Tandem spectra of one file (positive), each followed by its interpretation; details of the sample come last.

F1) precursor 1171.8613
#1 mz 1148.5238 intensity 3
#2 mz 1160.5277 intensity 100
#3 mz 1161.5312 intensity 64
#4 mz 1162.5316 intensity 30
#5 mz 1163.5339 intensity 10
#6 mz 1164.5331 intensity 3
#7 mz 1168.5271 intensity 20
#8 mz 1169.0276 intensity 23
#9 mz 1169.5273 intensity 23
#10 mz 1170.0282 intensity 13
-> Unassigned. RT 7.4 min.

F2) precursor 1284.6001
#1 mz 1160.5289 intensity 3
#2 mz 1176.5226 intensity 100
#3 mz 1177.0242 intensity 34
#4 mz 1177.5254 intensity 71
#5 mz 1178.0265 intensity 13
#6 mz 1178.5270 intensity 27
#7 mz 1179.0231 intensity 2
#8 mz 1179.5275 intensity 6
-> Unknown. RT 7.4 min.

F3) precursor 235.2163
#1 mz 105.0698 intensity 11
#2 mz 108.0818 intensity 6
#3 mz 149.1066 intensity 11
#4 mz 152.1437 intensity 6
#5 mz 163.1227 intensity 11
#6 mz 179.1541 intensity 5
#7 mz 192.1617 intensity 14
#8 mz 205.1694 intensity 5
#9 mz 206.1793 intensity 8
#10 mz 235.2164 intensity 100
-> Likely formula C15H26N2 ([M+H]+, ion C15H27N2+). (p = 0.99). RT 7.6 min.
Peak assignments: 235.2164 = C15H27N2+ (precursor); 205.1694 = C13H21N2+ (loss of C2H6); 192.1617 = C12H20N2+•; 179.1541 = C11H19N2+ (loss of C4H8); 163.1227 = C10H15N2+ (loss of C5H12); 152.1437 = C10H18N+ (loss of C5H9N); 149.1066 = C9H13N2+ (loss of C6H14); 105.0698 = C8H9+

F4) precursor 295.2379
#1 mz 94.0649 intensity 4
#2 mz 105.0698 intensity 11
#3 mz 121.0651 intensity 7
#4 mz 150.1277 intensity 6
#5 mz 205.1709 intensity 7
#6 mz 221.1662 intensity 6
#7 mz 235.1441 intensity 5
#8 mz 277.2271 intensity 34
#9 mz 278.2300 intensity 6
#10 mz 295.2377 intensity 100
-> Ion formula C17H31N2O2+; adduct and structure open. (p = 1.00). RT 7.8 min.
Peak assignments: 295.2377 = C17H31N2O2+ (precursor); 277.2271 = C17H29N2O+ (loss of H2O); 205.1709 = C13H21N2+ (loss of C4H10O2); 150.1277 = C10H16N+; 121.0651 = C8H9O+; 105.0698 = C8H9+; 94.0649 = C6H8N+

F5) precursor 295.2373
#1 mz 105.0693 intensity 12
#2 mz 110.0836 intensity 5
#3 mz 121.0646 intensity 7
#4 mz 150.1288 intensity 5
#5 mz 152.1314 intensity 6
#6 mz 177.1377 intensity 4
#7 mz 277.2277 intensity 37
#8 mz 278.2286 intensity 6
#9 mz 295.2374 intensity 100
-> Ion formula C17H31N2O2+; adduct and structure open. (p = 0.98). RT 7.9 min.
Peak assignments: 295.2374 = C17H31N2O2+ (precursor); 277.2277 = C17H29N2O+ (loss of H2O); 177.1377 = C11H17N2+; 121.0646 = C8H9O+; 105.0693 = C8H9+

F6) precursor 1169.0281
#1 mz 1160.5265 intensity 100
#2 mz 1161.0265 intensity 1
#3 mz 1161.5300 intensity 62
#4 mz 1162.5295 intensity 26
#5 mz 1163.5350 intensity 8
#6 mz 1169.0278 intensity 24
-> Unassigned. RT 7.4 min.

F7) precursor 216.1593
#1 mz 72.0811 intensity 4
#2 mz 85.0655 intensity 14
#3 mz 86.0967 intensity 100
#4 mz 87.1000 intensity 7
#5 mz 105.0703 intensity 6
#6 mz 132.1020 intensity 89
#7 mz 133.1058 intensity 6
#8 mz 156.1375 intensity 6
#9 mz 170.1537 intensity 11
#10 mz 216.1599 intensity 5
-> Likely formula C11H21NO3 ([M+H]+, ion C11H22NO3+). Class: Carboxylic acids and derivatives. (p = 0.99). RT 7.2 min.
Chance of each structure for C11H21NO3 [M+H]+: 4-methyl-2-(3-methylbutanoylamino)pentanoic acid, CC(C)CC(=O)NC(CC(C)C)C(=O)O (in silico) 0.05; 4-methyl-2-(2-methylbutanoylamino)pentanoic acid, CCC(C)C(=O)NC(CC(C)C)C(=O)O 0.05; other 0.90
Peak assignments: 216.1599 = C11H22NO3+ (precursor); 170.1537 = C10H20NO+ (loss of CH2O2); 156.1375 = C9H18NO+ (loss of C2H4O2); 132.1020 = C6H14NO2+ (loss of C5H8O); 105.0703 = C8H9+; 86.0967 = C5H12N+; 85.0655 = C5H9O+; 72.0811 = C4H10N+

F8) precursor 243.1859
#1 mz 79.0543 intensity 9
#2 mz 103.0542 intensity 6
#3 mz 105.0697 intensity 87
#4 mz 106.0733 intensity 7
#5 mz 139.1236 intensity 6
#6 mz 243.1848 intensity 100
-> Ion formula C16H23N2+; adduct and structure open. (p = 0.99). RT 7.5 min.
Peak assignments: 243.1848 = C16H23N2+ (precursor); 139.1236 = C8H15N2+; 105.0697 = C8H9+; 103.0542 = C8H7+; 79.0543 = C6H7+

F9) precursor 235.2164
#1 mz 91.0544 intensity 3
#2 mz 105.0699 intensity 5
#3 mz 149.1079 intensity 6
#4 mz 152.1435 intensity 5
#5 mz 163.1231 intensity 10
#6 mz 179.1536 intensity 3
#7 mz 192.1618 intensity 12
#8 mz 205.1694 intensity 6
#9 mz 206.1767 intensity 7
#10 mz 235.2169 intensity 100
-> Likely formula C15H26N2 ([M+H]+, ion C15H27N2+). (p = 0.98). RT 7.6 min.
Peak assignments: 235.2169 = C15H27N2+ (precursor); 206.1767 = C13H22N2+•; 205.1694 = C13H21N2+ (loss of C2H6); 192.1618 = C12H20N2+•; 179.1536 = C11H19N2+ (loss of C4H8); 163.1231 = C10H15N2+ (loss of C5H12); 152.1435 = C10H18N+ (loss of C5H9N); 149.1079 = C9H13N2+ (loss of C6H14); 105.0699 = C8H9+; 91.0544 = C7H7+

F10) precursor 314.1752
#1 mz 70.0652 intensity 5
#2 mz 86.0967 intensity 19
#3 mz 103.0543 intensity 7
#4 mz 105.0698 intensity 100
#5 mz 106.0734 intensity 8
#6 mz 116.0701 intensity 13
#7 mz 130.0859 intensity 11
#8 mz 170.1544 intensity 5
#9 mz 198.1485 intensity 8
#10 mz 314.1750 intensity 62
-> Ion formula C19H24NO3+; adduct and structure open. (p = 0.99). RT 7.8 min.
Peak assignments: 314.1750 = C19H24NO3+ (precursor); 198.1485 = C11H20NO2+; 130.0859 = C6H12NO2+; 116.0701 = C5H10NO2+; 105.0698 = C8H9+; 103.0543 = C8H7+; 86.0967 = C5H12N+; 70.0652 = C4H8N+

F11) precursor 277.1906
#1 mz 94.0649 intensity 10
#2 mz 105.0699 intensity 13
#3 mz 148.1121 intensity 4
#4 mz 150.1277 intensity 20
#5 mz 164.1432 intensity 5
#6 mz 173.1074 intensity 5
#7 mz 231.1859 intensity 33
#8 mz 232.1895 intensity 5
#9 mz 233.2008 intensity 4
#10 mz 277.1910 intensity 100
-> Likely formula C16H24N2O2 ([M+H]+, ion C16H25N2O2+). (p = 0.86). RT 7.8 min.
Chance of each structure for C16H24N2O2 [M+H]+: O=C(O)C1CCCC2C3CC(CN12)C1=CCCCN1C3 (in silico) 0.08; Cn1ccc2c1CC1(C(=O)O)CCCN1C2C(C)(C)C 0.06; other 0.86
Peak assignments: 277.1910 = C16H25N2O2+ (precursor); 233.2008 = C15H25N2+ (loss of CO2); 231.1859 = C15H23N2+ (loss of CH2O2); 173.1074 = C11H13N2+; 164.1432 = C11H18N+; 150.1277 = C10H16N+; 148.1121 = C10H14N+; 105.0699 = C8H9+; 94.0649 = C6H8N+

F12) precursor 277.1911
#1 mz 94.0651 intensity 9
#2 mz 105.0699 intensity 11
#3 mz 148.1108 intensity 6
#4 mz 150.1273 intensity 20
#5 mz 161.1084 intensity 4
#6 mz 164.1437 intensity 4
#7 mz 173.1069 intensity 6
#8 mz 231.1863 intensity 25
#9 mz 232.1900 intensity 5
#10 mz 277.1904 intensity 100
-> Likely formula C16H24N2O2 ([M+H]+, ion C16H25N2O2+). (p = 0.85). RT 7.8 min.
Chance of each structure for C16H24N2O2 [M+H]+: O=C(O)C1CCCC2C3CC(CN12)C1=CCCCN1C3 (in silico) 0.08; Cn1ccc2c1CC1(C(=O)O)CCCN1C2C(C)(C)C 0.06; other 0.86
Peak assignments: 277.1904 = C16H25N2O2+ (precursor); 231.1863 = C15H23N2+ (loss of CH2O2); 173.1069 = C11H13N2+; 164.1437 = C11H18N+; 150.1273 = C10H16N+; 105.0699 = C8H9+; 94.0651 = C6H8N+

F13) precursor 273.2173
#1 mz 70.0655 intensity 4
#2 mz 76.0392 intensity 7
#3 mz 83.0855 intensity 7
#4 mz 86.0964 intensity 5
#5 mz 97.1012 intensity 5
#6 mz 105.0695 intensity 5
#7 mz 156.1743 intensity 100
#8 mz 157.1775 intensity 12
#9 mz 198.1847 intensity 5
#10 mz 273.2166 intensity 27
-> Ion formula C14H29N2O3+; adduct and structure open. (p = 0.99). RT 7.9 min.
Peak assignments: 273.2166 = C14H29N2O3+ (precursor); 198.1847 = C12H24NO+ (loss of C2H5NO2); 156.1743 = C10H22N+; 105.0695 = C8H9+; 97.1012 = C7H13+; 86.0964 = C5H12N+; 83.0855 = C6H11+; 76.0392 = C2H6NO2+; 70.0655 = C4H8N+

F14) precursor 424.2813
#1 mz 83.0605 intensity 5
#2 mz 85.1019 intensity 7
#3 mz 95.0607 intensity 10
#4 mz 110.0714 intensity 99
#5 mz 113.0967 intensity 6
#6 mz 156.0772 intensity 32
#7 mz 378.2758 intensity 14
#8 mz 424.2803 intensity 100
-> Likely formula C22H37N3O5 ([M+H]+, ion C22H38N3O5+). (p = 0.98). RT 7.6 min.
Chance of each structure for C22H37N3O5 [M+H]+: O=C(O)CCCCCCCCCCCCCCC(=O)NC(Cc1cnc[nH]1)C(=O)O (in silico) 0.08; CCCCCCC(=O)OCCCCCCCCC(=O)NC(Cc1cnc[nH]1)C(=O)O (in silico) 0.06; other 0.86
Peak assignments: 424.2803 = C22H38N3O5+ (precursor); 378.2758 = C21H36N3O3+ (loss of CH2O2); 156.0772 = C6H10N3O2+; 113.0967 = C7H13O+; 110.0714 = C5H8N3+; 95.0607 = C5H7N2+; 85.1019 = C6H13+; 83.0605 = C4H7N2+

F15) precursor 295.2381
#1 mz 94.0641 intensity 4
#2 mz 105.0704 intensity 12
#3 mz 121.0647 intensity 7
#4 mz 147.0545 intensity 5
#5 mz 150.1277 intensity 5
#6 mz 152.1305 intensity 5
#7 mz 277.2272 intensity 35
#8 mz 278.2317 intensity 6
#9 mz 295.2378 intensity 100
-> Ion formula C17H31N2O2+; adduct and structure open. (p = 0.98). RT 7.9 min.
Peak assignments: 295.2378 = C17H31N2O2+ (precursor); 277.2272 = C17H29N2O+ (loss of H2O); 150.1277 = C10H16N+; 121.0647 = C8H9O+; 105.0704 = C8H9+

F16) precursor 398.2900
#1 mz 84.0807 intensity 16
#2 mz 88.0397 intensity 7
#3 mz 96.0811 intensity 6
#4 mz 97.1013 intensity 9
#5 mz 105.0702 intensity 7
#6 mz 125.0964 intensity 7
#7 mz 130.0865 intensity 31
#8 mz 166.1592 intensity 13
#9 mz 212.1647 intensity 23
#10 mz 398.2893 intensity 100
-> Likely formula C22H39NO5 ([M+H]+, ion C22H40NO5+). (p = 0.70). RT 7.8 min.
Peak assignments: 398.2893 = C22H40NO5+ (precursor); 212.1647 = C12H22NO2+; 166.1592 = C11H20N+; 130.0865 = C6H12NO2+; 125.0964 = C8H13O+; 105.0702 = C8H9+; 97.1013 = C7H13+; 96.0811 = C6H10N+; 88.0397 = C3H6NO2+; 84.0807 = C5H10N+

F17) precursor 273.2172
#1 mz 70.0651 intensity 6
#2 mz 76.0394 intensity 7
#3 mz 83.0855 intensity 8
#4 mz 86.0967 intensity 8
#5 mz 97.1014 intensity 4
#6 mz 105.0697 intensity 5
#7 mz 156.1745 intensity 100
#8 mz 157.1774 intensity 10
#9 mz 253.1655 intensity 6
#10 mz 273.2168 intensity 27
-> Likely formula C14H28N2O3 ([M+H]+, ion C14H29N2O3+). (p = 0.98). RT 7.9 min.
Chance of each structure for C14H28N2O3 [M+H]+: CCCCCCCCCC(N)CC(=O)NCC(=O)O (in silico) 0.21; other 0.79
Peak assignments: 273.2168 = C14H29N2O3+ (precursor); 156.1745 = C10H22N+; 105.0697 = C8H9+; 86.0967 = C5H12N+; 83.0855 = C6H11+; 76.0394 = C2H6NO2+; 70.0651 = C4H8N+

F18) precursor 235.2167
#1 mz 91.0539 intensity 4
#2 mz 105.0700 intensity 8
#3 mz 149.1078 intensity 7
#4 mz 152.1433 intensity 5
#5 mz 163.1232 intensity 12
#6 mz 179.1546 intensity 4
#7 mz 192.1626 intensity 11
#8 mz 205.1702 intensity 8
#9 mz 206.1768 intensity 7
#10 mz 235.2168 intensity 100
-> Likely formula C15H26N2 ([M+H]+, ion C15H27N2+). (p = 0.98). RT 7.6 min.
Peak assignments: 235.2168 = C15H27N2+ (precursor); 206.1768 = C13H22N2+•; 205.1702 = C13H21N2+ (loss of C2H6); 192.1626 = C12H20N2+•; 179.1546 = C11H19N2+ (loss of C4H8); 163.1232 = C10H15N2+ (loss of C5H12); 152.1433 = C10H18N+ (loss of C5H9N); 149.1078 = C9H13N2+ (loss of C6H14); 105.0700 = C8H9+; 91.0539 = C7H7+

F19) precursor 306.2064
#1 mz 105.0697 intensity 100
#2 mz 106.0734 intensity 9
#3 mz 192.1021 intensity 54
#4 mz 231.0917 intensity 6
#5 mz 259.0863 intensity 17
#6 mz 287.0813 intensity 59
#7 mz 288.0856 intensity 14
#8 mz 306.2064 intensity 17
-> Unknown. RT 7.7 min.

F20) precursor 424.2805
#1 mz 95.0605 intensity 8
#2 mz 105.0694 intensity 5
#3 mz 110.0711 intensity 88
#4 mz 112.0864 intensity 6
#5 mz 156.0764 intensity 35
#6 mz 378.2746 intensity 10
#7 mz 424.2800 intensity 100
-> Likely formula C22H37N3O5 ([M+H]+, ion C22H38N3O5+). (p = 0.97). RT 7.3 min.
Chance of each structure for C22H37N3O5 [M+H]+: O=C(O)CCCCCCCCCCCCCCC(=O)NC(Cc1cnc[nH]1)C(=O)O (in silico) 0.13; CCCCCCCC(=O)OCCCCCCCC(=O)NC(Cc1cnc[nH]1)C(=O)O (in silico) 0.03; other 0.84
Peak assignments: 424.2800 = C22H38N3O5+ (precursor); 378.2746 = C21H36N3O3+ (loss of CH2O2); 156.0764 = C6H10N3O2+; 112.0864 = C5H10N3+; 110.0711 = C5H8N3+; 105.0694 = C8H9+; 95.0605 = C5H7N2+

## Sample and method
Sample origin: Pseudoalteromonas
Mass spectrometer: impact II
Material: bacterial culture from coral isolate
Extract: dried (lyophilized) material
